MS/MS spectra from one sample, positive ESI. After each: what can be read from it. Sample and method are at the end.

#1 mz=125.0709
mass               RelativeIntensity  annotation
83.0603            31                 C4H7N2+
84.0445            407                C4H6NO+
92.9538            20
100.0785           22
108.0443           36                 C6H6NO+
114.1208           19
125.0710           1000               C6H9N2O+ (precursor)
Call: The ion is C6H9N2O+. (p = 1.00). Retention time: 436 s.

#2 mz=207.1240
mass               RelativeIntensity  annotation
83.0604            78                 C4H7N2+
124.0870           148                C6H10N3+
148.0869           170                C8H10N3+
165.1136           1000               C8H13N4+
166.0976           198                C8H12N3O+
207.1240           199                C10H15N4O+ (precursor)
Call: Ion C10H15N4O+, likely [M+H]+ of C10H14N4O; structure open. (p = 0.81). Retention time: 437 s.

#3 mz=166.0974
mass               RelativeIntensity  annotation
87.0441            39
124.0870           1000               C6H10N3+
125.0710           122                C6H9N2O+
148.0870           45                 C8H10N3+
166.0976           786                C8H12N3O+ (precursor)
Call: The ion is C8H12N3O+. (p = 1.00). Retention time: 438 s.

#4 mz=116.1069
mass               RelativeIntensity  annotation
52.9396            49
60.0446            397                C2H6NO+
70.0652            1000               C4H8N+
116.1071           45                 C6H14NO+ (precursor)
Call: The ion is C6H14NO+. (p = 0.99). Retention time: 438 s.

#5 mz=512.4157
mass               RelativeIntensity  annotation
57.0701            36
89.0597            1000               C4H9O2+
122.1532           37
133.0860           728                C6H13O3+
177.1121           143                C8H17O4+
232.8679           40
303.2139           80
303.2306           41
327.2016           79                 C14H31O8+
350.0893           40
Call: Ion C26H58NO8+, likely [M+NH4]+ of C26H54O8; structure open. (p = 0.95). Retention time: 438 s.
Ranked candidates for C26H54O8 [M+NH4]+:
30% Dodecylheptaglycol, CCCCCCCCCCCCOCCOCCOCCOCCOCCOCCOCCO
5% CCCCCCCCCCC(C)OCCOCCOCCOCCOCCOCCOCCO (in silico)
65% something else

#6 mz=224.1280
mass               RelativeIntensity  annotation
58.0653            118                C3H8N+
60.0810            76                 C3H10N+
93.0699            103                C7H9+
121.0648           193                C8H9O+
152.8139           57
155.9746           67
156.9825           85
165.0548           535                C9H9O3+
200.9727           86
224.1283           1000               C12H18NO3+ (precursor)
Call: The ion is C12H18NO3+. (p = 1.00). Retention time: 438 s.

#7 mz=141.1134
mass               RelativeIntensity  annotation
58.0654            72                 C3H8N+
71.0605            40                 C3H7N2+
85.0760            319                C4H9N2+
98.0713            200                C4H8N3+
112.0869           647                C5H10N3+
141.1135           1000               C6H13N4+ (precursor)
Call: Putatively Methenamine (C6H12N4, [M+H]+): C1N2CN3CN1CN(C2)C3. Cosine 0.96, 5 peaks. Retention time: 440 s.

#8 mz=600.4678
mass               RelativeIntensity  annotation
89.0597            1000               C4H9O2+
96.0948            38
133.0860           659                C6H13O3+
177.1122           131                C8H17O4+
184.0822           41                 C5H14NO6+
195.1249           40
262.8879           46
310.8547           37
345.8925           42
Call: [M+NH4]+ of C30H62O10: Polidocanol, CCCCCCCCCCCCOCCOCCOCCOCCOCCOCCOCCOCCOCCO, or an isomer much like it. (p = 0.97). Retention time: 442 s.
Ranked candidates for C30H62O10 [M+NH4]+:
43% Polidocanol, CCCCCCCCCCCCOCCOCCOCCOCCOCCOCCOCCOCCOCCO
57% something else

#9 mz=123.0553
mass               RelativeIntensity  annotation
50.8963            38
71.9155            42
80.0495            118                C5H6N+
123.0553           1000               C6H7N2O+ (precursor)
Call: Ion C6H7N2O+, likely [M+H]+ of C6H6N2O; structure open. (p = 0.98). Retention time: 442 s.
Ranked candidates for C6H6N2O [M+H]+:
48% Nicotinamide, NC(=O)c1cccnc1
8% Isonicotinamide, NC(=O)c1ccncc1
8% 4H-pyrrolo[1,2-e][1,2,5]oxadiazine, C1=NOc2cccn2C1
36% something else

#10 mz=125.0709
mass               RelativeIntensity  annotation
83.0603            30                 C4H7N2+
84.0444            423                C4H6NO+
87.9084            20
88.0475            17
97.0758            27                 C5H9N2+
107.0600           22                 C6H7N2+
125.0710           1000               C6H9N2O+ (precursor)
Call: The ion is C6H9N2O+. (p = 1.00). Retention time: 446 s.

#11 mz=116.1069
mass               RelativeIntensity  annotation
56.8981            47
60.0447            382                C2H6NO+
61.0407            42
65.9368            53
67.0245            48
70.0652            1000               C4H8N+
Call: The ion is C6H14NO+. (p = 0.99). Retention time: 448 s.

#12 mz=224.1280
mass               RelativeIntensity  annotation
58.0654            137                C3H8N+
60.0810            75                 C3H10N+
93.0700            217                C7H9+
113.9640           75
121.0648           244                C8H9O+
141.9586           87
155.9748           115
159.9695           93
165.0548           697                C9H9O3+
224.1283           1000               C12H18NO3+ (precursor)
Call: The ion is C12H18NO3+. (p = 1.00). Retention time: 448 s.

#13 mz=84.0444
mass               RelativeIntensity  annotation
56.0497            192                C3H6N+
77.0778            48
81.1104            46
84.0444            1000               C4H6NO+ (precursor)
Call: Ion C4H6NO+, likely [M+H]+ of C4H5NO; structure open. (p = 0.90). Retention time: 448 s.

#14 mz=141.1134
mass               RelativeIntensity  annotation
58.0654            50                 C3H8N+
71.0604            57                 C3H7N2+
85.0760            320                C4H9N2+
98.0713            161                C4H8N3+
112.0869           682                C5H10N3+
141.1135           1000               C6H13N4+ (precursor)
Call: Methenamine, C6H12N4, [M+H]+, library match (level 2). SMILES C1N2CN3CN1CN(C2)C3. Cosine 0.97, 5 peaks. Retention time: 449 s.

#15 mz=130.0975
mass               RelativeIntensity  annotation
57.0702            608                C4H9+
59.0607            296                C2H7N2+
70.0653            303                C4H8N+
71.0492            256                C4H7O+
74.0964            1000               C4H12N+
84.0443            351                C4H6NO+
101.0320           217
102.9476           216
Call: The ion is C5H12N3O+. (p = 0.99). Retention time: 450 s.

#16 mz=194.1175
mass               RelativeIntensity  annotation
58.0653            126                C3H8N+
63.9330            29
125.1158           30
135.0441           305                C8H7O2+
149.0597           61                 C9H9O2+
194.1178           1000               C11H16NO2+ (precursor)
Call: Ion C11H16NO2+, likely [M+H]+ of C11H15NO2; structure open. (p = 0.93). Retention time: 455 s.
Ranked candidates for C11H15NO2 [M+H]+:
13% 1,3-Benzodioxolylbutanamine, CCC(N)Cc1ccc2c(c1)OCO2
87% something else

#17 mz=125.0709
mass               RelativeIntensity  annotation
52.9449            26
70.0261            28
71.0631            26
77.9883            29
84.0444            379                C4H6NO+
125.0710           1000               C6H9N2O+ (precursor)
Call: The ion is C6H9N2O+. (p = 0.98). Retention time: 455 s.

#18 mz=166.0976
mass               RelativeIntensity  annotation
87.0441            42
124.0869           1000               C6H10N3+
125.0709           102                C6H9N2O+
148.0869           57                 C8H10N3+
166.0975           732                C8H12N3O+ (precursor)
Call: Ion C8H12N3O+, likely [M+H]+ of C8H11N3O; structure open. Likely class: Organonitrogen compounds. (p = 0.99). Retention time: 456 s.
Ranked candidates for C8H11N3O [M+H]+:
5% N-(4,6-dimethylpyrimidin-2-yl)acetamide, CC(=O)Nc1nc(C)cc(C)n1
5% N-(2,5-dimethylpyrimidin-4-yl)acetamide, CC(=O)Nc1nc(C)ncc1C (in silico)
90% something else

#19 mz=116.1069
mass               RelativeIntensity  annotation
60.0209            51
60.0446            376                C2H6NO+
68.9961            49
70.0652            1000               C4H8N+
116.1070           56                 C6H14NO+ (precursor)
Call: The ion is C6H14NO+. (p = 1.00). Retention time: 457 s.

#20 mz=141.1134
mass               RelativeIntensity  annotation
58.0654            63                 C3H8N+
71.0604            61                 C3H7N2+
85.0760            279                C4H9N2+
98.0713            189                C4H8N3+
112.0869           691                C5H10N3+
141.1135           1000               C6H13N4+ (precursor)
Call: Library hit: Methenamine; C6H12N4; [M+H]+; C1N2CN3CN1CN(C2)C3. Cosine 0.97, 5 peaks. Retention time: 458 s.

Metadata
Species: Komagataella phaffii
Mass spectrometer: Q Exactive HF
Study design: HILIC LC-MS/MS metabolomics of the yeast Komagataella phaffii, acquired in positive ion mode on a Q Exactive HF. The dataset holds a single run, so it supports no group comparison.
Carbon isotope: 12C (unlabelled)
Method: HILIC BEH Amide, positive mode, ddMS2, Q Exactive HF
Project: Komagataella phaffii metabolites BEH Amide 10mM HCOONH4 15min
MassIVE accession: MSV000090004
